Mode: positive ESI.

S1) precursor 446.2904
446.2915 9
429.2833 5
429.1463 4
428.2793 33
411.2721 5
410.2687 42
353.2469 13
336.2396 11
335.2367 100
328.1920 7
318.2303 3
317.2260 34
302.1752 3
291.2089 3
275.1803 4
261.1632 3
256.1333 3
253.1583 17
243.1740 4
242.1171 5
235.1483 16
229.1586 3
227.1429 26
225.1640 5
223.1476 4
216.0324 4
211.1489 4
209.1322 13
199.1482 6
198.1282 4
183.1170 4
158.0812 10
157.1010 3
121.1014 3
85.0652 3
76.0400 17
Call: Composition C26H40NO5+; not identified further. (p = 0.99). RT 9.7 min.
Fragment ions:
m/z 76.0400 C2H6NO2+
m/z 158.0812 C7H12NO3+
m/z 183.1170 C14H15+
m/z 198.1282 C14H16N+
m/z 199.1482 C15H19+
m/z 209.1322 C16H17+
m/z 211.1489 C16H19+
m/z 225.1640 C17H21+
m/z 227.1429 C16H19O+
m/z 235.1483 C18H19+
m/z 242.1171 C15H16NO2+
m/z 243.1740 C17H23O+
m/z 253.1583 C18H21O+ (loss of C8H19NO4)
m/z 317.2260 C24H29+ (loss of C2H11NO5)
m/z 328.1920 C20H26NO3+ (loss of C6H14O2)
m/z 335.2367 C24H31O+ (loss of C2H9NO4)
m/z 353.2469 C24H33O2+ (loss of C2H7NO3)
m/z 410.2687 C26H36NO3+ (loss of 2 H2O)
m/z 428.2793 C26H38NO4+ (loss of H2O)
m/z 446.2915 precursor

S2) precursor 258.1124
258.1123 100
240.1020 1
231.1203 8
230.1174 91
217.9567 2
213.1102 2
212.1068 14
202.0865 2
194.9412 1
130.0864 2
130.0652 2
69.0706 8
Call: Composition C15H16NO3+; not identified further. (p = 1.00). RT 9.4 min.
Fragment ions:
m/z 69.0706 C5H9+ (loss of C10H7NO3)
m/z 212.1068 C14H14NO+ (loss of CH2O2)
m/z 230.1174 C14H16NO2+ (loss of CO)
m/z 258.1123 precursor

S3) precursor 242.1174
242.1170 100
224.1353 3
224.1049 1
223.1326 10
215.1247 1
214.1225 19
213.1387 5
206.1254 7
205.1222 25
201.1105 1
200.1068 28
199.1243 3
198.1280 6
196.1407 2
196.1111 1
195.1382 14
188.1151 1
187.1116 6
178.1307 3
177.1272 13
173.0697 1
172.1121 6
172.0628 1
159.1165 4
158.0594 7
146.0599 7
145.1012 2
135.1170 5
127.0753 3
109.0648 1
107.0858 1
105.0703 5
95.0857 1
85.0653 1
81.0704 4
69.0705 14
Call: Composition C15H16NO2+; not identified further. (p = 0.98). RT 9.6 min.
Fragment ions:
m/z 69.0705 C5H9+ (loss of C10H7NO2)
m/z 81.0704 C6H9+ (loss of C9H7NO2)
m/z 95.0857 C7H11+ (loss of C8H5NO2)
m/z 105.0703 C8H9+ (loss of C7H7NO2)
m/z 109.0648 C7H9O+ (loss of C8H7NO)
m/z 127.0753 C7H11O2+ (loss of C8H5N)
m/z 145.1012 C11H13+ (loss of C4H3NO2)
m/z 146.0599 C9H8NO+ (loss of C6H8O)
m/z 158.0594 C10H8NO+ (loss of C5H8O)
m/z 159.1165 C12H15+ (loss of C3HNO2)
m/z 172.1121 C12H14N+ (loss of C3H2O2)
m/z 187.1116 C13H15O+ (loss of C2HNO)
m/z 198.1280 C14H16N+ (loss of CO2)
m/z 200.1068 C13H14NO+ (loss of C2H2O)
m/z 214.1225 C14H16NO+ (loss of CO)
m/z 242.1170 precursor

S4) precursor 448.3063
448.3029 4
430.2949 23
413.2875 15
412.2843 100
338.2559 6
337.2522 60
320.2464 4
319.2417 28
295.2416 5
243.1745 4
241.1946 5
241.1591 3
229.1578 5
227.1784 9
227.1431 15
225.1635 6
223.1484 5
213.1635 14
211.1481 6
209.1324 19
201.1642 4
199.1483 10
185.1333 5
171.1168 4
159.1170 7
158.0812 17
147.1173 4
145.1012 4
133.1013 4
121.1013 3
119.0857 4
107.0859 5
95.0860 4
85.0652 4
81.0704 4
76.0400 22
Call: Composition C26H42NO5+; not identified further. Class: Steroids and steroid derivatives. (p = 1.00). RT 9.8 min.
Fragment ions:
m/z 76.0400 C2H6NO2+
m/z 81.0704 C6H9+
m/z 107.0859 C8H11+
m/z 147.1173 C11H15+
m/z 158.0812 C7H12NO3+
m/z 159.1170 C12H15+
m/z 185.1333 C14H17+
m/z 199.1483 C15H19+
m/z 209.1324 C16H17+
m/z 211.1481 C16H19+
m/z 213.1635 C16H21+
m/z 223.1484 C17H19+
m/z 225.1635 C17H21+
m/z 227.1431 C16H19O+
m/z 227.1784 C17H23+
m/z 229.1578 C16H21O+
m/z 241.1946 C18H25+
m/z 295.2416 C22H31+ (loss of C4H11NO5)
m/z 319.2417 C24H31+ (loss of C2H11NO5)
m/z 337.2522 C24H33O+ (loss of C2H9NO4)
m/z 412.2843 C26H38NO3+ (loss of 2 H2O)
m/z 430.2949 C26H40NO4+ (loss of H2O)
m/z 448.3029 precursor

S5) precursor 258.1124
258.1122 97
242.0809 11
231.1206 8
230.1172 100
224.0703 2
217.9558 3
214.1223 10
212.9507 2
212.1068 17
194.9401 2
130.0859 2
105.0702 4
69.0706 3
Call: Composition C15H16NO3+; not identified further. (p = 1.00). RT 9.6 min.
Fragment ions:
m/z 105.0702 C8H9+ (loss of C7H7NO3)
m/z 212.1068 C14H14NO+ (loss of CH2O2)
m/z 214.1223 C14H16NO+ (loss of CO2)
m/z 230.1172 C14H16NO2+ (loss of CO)
m/z 242.0809 C14H12NO3+ (loss of CH4)
m/z 258.1122 precursor

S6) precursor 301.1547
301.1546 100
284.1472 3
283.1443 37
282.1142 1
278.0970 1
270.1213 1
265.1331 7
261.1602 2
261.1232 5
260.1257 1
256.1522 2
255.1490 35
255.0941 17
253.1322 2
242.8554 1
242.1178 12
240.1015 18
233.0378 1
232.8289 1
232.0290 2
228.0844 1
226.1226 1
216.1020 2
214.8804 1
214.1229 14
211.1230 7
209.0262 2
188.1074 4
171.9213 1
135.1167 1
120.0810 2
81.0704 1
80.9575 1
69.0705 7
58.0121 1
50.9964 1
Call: Likely formula C17H20N2O3 ([M+H]+, ion C17H21N2O3+). (p = 0.84). RT 9.7 min.
Fragment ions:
m/z 69.0705 C5H9+
m/z 120.0810 C8H10N+ (loss of C9H11NO3)
m/z 188.1074 C12H14NO+ (loss of C5H7NO2)
m/z 211.1230 C14H15N2+ (loss of C3H6O3)
m/z 214.1229 C14H16NO+ (loss of C3H5NO2)
m/z 216.1020 C13H14NO2+ (loss of C4H7NO)
m/z 240.1015 C15H14NO2+ (loss of C2H7NO)
m/z 242.1178 C15H16NO2+ (loss of C2H5NO)
m/z 253.1322 C16H17N2O+ (loss of CH4O2)
m/z 255.1490 C16H19N2O+ (loss of CH2O2)
m/z 261.1232 C14H17N2O3+ (loss of C3H4)
m/z 265.1331 C17H17N2O+ (loss of 2 H2O)
m/z 283.1443 C17H19N2O2+ (loss of H2O)
m/z 301.1546 precursor

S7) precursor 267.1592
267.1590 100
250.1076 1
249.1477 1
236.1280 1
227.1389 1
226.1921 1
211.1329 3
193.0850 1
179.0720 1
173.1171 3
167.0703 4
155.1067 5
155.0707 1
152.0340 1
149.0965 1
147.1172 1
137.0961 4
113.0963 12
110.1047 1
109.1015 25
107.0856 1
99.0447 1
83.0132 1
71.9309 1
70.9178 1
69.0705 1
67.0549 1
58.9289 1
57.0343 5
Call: Composition C15H23O4+; not identified further. (p = 1.00). RT 9.7 min.
Fragment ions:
m/z 57.0343 C3H5O+
m/z 67.0549 C5H7+
m/z 109.1015 C8H13+ (loss of C7H10O4)
m/z 113.0963 C7H13O+ (loss of C8H10O3)
m/z 137.0961 C9H13O+ (loss of C6H10O3)
m/z 155.1067 C9H15O2+ (loss of C6H8O2)
m/z 167.0703 C9H11O3+ (loss of C6H12O)
m/z 173.1171 C9H17O3+ (loss of C6H6O)
m/z 211.1329 C12H19O3+ (loss of C3H4O)
m/z 267.1590 precursor

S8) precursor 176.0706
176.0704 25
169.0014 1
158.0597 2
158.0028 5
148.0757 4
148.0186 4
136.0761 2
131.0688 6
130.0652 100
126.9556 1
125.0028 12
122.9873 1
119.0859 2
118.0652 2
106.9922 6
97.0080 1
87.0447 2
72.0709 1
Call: Likely formula C10H9NO2 ([M+H]+, ion C10H10NO2+). (p = 0.98). RT 9.5 min.
Fragment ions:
m/z 130.0652 C9H8N+ (loss of CH2O2)
m/z 148.0757 C9H10NO+ (loss of CO)
m/z 176.0704 precursor
Structure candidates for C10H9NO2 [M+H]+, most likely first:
Indole-3-acetic acid, O=C(O)Cc1c[nH]c2ccccc12: 24%
something else: 76%

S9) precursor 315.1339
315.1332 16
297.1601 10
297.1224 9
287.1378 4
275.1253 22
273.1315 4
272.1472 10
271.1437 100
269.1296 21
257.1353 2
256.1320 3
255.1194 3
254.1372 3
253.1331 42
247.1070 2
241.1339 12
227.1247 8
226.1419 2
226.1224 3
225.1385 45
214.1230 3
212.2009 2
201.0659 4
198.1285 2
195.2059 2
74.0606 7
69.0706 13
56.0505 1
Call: Likely formula C17H18N2O4 ([M+H]+, ion C17H19N2O4+). (p = 0.85). RT 9.4 min.
Fragment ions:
m/z 69.0706 C5H9+
m/z 74.0606 C3H8NO+
m/z 201.0659 C11H9N2O2+ (loss of C6H10O2)
m/z 225.1385 C15H17N2+ (loss of C2H2O4)
m/z 241.1339 C15H17N2O+ (loss of C2H2O3)
m/z 253.1331 C16H17N2O+ (loss of CH2O3)
m/z 269.1296 C16H17N2O2+ (loss of CH2O2)
m/z 271.1437 C16H19N2O2+ (loss of CO2)
m/z 297.1224 C17H17N2O3+ (loss of H2O)
m/z 315.1332 precursor

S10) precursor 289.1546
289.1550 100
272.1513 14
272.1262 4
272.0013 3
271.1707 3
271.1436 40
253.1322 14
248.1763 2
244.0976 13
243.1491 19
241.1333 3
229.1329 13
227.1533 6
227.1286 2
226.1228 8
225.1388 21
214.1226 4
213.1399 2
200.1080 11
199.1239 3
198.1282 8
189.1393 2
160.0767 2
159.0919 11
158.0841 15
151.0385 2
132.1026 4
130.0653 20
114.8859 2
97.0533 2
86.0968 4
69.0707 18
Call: Likely formula C16H20N2O3 ([M+H]+, ion C16H21N2O3+). (p = 0.96). RT 9.4 min.
Fragment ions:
m/z 69.0707 C5H9+
m/z 86.0968 C5H12N+
m/z 130.0653 C9H8N+ (loss of C7H13NO3)
m/z 132.1026 C6H14NO2+ (loss of C10H7NO)
m/z 151.0385 C8H7O3+ (loss of C8H14N2)
m/z 158.0841 C10H10N2+•
m/z 159.0919 C10H11N2+ (loss of C6H10O3)
m/z 189.1393 C12H17N2+ (loss of C4H4O3)
m/z 198.1282 C14H16N+ (loss of C2H5NO3)
m/z 199.1239 C13H15N2+ (loss of C3H6O3)
m/z 200.1080 C13H14NO+ (loss of C3H7NO2)
m/z 214.1226 C14H16NO+ (loss of C2H5NO2)
m/z 225.1388 C15H17N2+ (loss of CH2O2 + H2O)
m/z 226.1228 C15H16NO+ (loss of CH5NO2)
m/z 227.1533 C15H19N2+ (loss of CH2O3)
m/z 229.1329 C14H17N2O+ (loss of C2H4O2)
m/z 241.1333 C15H17N2O+ (loss of CH4O2)
m/z 243.1491 C15H19N2O+ (loss of CH2O2)
m/z 244.0976 C14H14NO3+ (loss of C2H7N)
m/z 253.1322 C16H17N2O+ (loss of 2 H2O)
m/z 271.1436 C16H19N2O2+ (loss of H2O)
m/z 272.1513 C16H20N2O2+•
m/z 289.1550 precursor

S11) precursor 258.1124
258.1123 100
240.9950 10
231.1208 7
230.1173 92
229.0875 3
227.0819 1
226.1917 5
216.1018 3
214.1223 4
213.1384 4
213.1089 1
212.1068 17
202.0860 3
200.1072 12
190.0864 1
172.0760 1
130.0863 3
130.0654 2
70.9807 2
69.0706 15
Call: Likely formula C15H15NO3 ([M+H]+, ion C15H16NO3+). (p = 0.71). RT 9.8 min.
Fragment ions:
m/z 69.0706 C5H9+ (loss of C10H7NO3)
m/z 200.1072 C13H14NO+ (loss of C2H2O2)
m/z 212.1068 C14H14NO+ (loss of CH2O2)
m/z 230.1173 C14H16NO2+ (loss of CO)
m/z 258.1123 precursor
Structure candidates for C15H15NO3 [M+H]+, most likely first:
3-(3-formyl-2,5-dimethylpyrrol-1-yl)-4-methylbenzoic acid, Cc1ccc(C(=O)O)cc1-n1c(C)cc(C=O)c1C: 12%
something else: 88%

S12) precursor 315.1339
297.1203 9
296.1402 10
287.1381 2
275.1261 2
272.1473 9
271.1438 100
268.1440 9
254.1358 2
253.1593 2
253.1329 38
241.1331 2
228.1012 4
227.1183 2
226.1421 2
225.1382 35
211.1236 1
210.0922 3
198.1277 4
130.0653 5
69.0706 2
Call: Likely formula C17H18N2O4 ([M+H]+, ion C17H19N2O4+). (p = 0.86). RT 9.8 min.
Fragment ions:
m/z 130.0653 C9H8N+ (loss of C8H11NO4)
m/z 198.1277 C14H16N+ (loss of C3H3NO4)
m/z 225.1382 C15H17N2+ (loss of C2H2O4)
m/z 253.1329 C16H17N2O+ (loss of CH2O3)
m/z 271.1438 C16H19N2O2+ (loss of CO2)

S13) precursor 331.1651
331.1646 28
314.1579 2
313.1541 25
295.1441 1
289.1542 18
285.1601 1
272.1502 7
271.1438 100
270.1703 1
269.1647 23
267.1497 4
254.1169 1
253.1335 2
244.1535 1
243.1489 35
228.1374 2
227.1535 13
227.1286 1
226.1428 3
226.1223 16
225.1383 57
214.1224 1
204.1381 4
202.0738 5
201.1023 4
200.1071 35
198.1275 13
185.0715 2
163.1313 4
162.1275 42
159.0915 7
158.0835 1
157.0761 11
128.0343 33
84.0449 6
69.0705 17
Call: Likely formula C18H22N2O4 ([M+H]+, ion C18H23N2O4+). (p = 0.95). RT 9.6 min.
Fragment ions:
m/z 69.0705 C5H9+
m/z 84.0449 C4H6NO+
m/z 128.0343 C5H6NO3+
m/z 157.0761 C10H9N2+ (loss of C8H14O4)
m/z 159.0915 C10H11N2+ (loss of C8H12O4)
m/z 162.1275 C11H16N+ (loss of C7H7NO4)
m/z 198.1275 C14H16N+ (loss of C4H7NO4)
m/z 200.1071 C13H14NO+ (loss of C5H9NO3)
m/z 204.1381 C13H18NO+ (loss of C5H5NO3)
m/z 225.1383 C15H17N2+ (loss of C3H6O4)
m/z 226.1223 C15H16NO+ (loss of C3H7NO3)
m/z 227.1535 C15H19N2+ (loss of C3H4O4)
m/z 243.1489 C15H19N2O+ (loss of C3H4O3)
m/z 267.1497 C17H19N2O+ (loss of CH2O2 + H2O)
m/z 269.1647 C17H21N2O+ (loss of CH2O3)
m/z 271.1438 C16H19N2O2+ (loss of C2H4O2)
m/z 289.1542 C16H21N2O3+ (loss of C2H2O)
m/z 313.1541 C18H21N2O3+ (loss of H2O)
m/z 331.1646 precursor

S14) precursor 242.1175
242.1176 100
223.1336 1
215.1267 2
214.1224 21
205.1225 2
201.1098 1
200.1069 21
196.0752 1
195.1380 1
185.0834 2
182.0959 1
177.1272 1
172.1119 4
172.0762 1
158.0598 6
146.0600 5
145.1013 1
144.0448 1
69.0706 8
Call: Composition C15H16NO2+; not identified further. (p = 0.99). RT 9.8 min.
Fragment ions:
m/z 69.0706 C5H9+ (loss of C10H7NO2)
m/z 146.0600 C9H8NO+ (loss of C6H8O)
m/z 158.0598 C10H8NO+ (loss of C5H8O)
m/z 172.1119 C12H14N+ (loss of C3H2O2)
m/z 185.0834 C12H11NO+•
m/z 200.1069 C13H14NO+ (loss of C2H2O)
m/z 214.1224 C14H16NO+ (loss of CO)
m/z 242.1176 precursor

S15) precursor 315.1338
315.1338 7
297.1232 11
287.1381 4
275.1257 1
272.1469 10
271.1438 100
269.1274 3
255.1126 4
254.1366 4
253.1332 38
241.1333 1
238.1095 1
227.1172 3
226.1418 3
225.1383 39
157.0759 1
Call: Likely formula C17H18N2O4 ([M+H]+, ion C17H19N2O4+). (p = 0.86). RT 9.6 min.
Fragment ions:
m/z 225.1383 C15H17N2+ (loss of C2H2O4)
m/z 253.1332 C16H17N2O+ (loss of CH2O3)
m/z 255.1126 C15H15N2O2+ (loss of C2H4O2)
m/z 271.1438 C16H19N2O2+ (loss of CO2)
m/z 297.1232 C17H17N2O3+ (loss of H2O)
m/z 315.1338 precursor

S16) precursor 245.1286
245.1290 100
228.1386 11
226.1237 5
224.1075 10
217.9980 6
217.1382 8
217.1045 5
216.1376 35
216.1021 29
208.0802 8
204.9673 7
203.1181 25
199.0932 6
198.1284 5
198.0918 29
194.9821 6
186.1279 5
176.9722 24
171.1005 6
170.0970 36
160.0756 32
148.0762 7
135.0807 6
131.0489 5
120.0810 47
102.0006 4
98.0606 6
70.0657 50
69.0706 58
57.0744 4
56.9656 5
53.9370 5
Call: Composition C14H17N2O2+; not identified further. (p = 0.97). RT 9.8 min.
Fragment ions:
m/z 69.0706 C5H9+ (loss of C9H8N2O2)
m/z 70.0657 C4H8N+ (loss of C10H9NO2)
m/z 98.0606 C5H8NO+ (loss of C9H9NO)
m/z 120.0810 C8H10N+ (loss of C6H7NO2)
m/z 131.0489 C9H7O+ (loss of C5H10N2O)
m/z 135.0807 C9H11O+ (loss of C5H6N2O)
m/z 148.0762 C9H10NO+ (loss of C5H7NO)
m/z 160.0756 C10H10NO+ (loss of C4H7NO)
m/z 170.0970 C12H12N+ (loss of C2H5NO2)
m/z 186.1279 C13H16N+ (loss of CHNO2)
m/z 198.0918 C13H12NO+ (loss of CH5NO)
m/z 203.1181 C12H15N2O+ (loss of C2H2O)
m/z 216.1021 C13H14NO2+ (loss of CH3N)
m/z 245.1290 precursor
Structure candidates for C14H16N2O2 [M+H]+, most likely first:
cyclo(L-Phe-D-Pro), O=C1NC(Cc2ccccc2)C(=O)N2CCCC12: 34%
something else: 66%

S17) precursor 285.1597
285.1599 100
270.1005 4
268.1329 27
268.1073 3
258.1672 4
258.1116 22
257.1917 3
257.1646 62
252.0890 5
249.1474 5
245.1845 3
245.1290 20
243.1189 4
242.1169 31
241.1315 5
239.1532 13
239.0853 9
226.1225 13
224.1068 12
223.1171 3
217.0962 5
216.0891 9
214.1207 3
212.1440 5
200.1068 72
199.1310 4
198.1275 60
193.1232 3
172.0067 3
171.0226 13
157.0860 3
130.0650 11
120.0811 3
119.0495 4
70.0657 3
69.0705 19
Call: Composition C17H21N2O2+; not identified further. (p = 1.00). RT 9.5 min.
Fragment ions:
m/z 69.0705 C5H9+
m/z 70.0657 C4H8N+
m/z 119.0495 C8H7O+ (loss of C9H14N2O)
m/z 120.0811 C8H10N+ (loss of C9H11NO2)
m/z 130.0650 C9H8N+ (loss of C8H13NO2)
m/z 193.1232 C12H17O2+ (loss of C5H4N2)
m/z 198.1275 C14H16N+ (loss of C3H5NO2)
m/z 200.1068 C13H14NO+ (loss of C4H7NO)
m/z 212.1440 C15H18N+ (loss of C2H3NO2)
m/z 216.0891 C12H12N2O2+•
m/z 217.0962 C12H13N2O2+ (loss of C5H8)
m/z 224.1068 C15H14NO+ (loss of C2H7NO)
m/z 226.1225 C15H16NO+ (loss of C2H5NO)
m/z 239.1532 C16H19N2+ (loss of CH2O2)
m/z 242.1169 C15H16NO2+ (loss of C2H5N)
m/z 245.1290 C14H17N2O2+ (loss of C3H4)
m/z 257.1646 C16H21N2O+ (loss of CO)
m/z 268.1329 C17H18NO2+ (loss of NH3)
m/z 285.1599 precursor

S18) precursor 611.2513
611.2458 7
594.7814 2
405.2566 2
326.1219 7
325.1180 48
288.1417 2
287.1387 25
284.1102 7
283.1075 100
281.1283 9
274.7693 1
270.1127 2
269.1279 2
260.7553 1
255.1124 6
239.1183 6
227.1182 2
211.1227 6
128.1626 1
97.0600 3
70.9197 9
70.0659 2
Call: Unassigned. RT 9.6 min.

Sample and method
Organisms in the study include: Maribacter ulvicola strain DSM 15366, Algoriphagus sp. PR1, Zobellia uliginosa, Labrenzia sp. 011
Extract: SPE with methanol steps (20, 50, 100%)
Medium: marine broth
Project: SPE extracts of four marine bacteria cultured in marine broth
Keywords: Marine bacteria
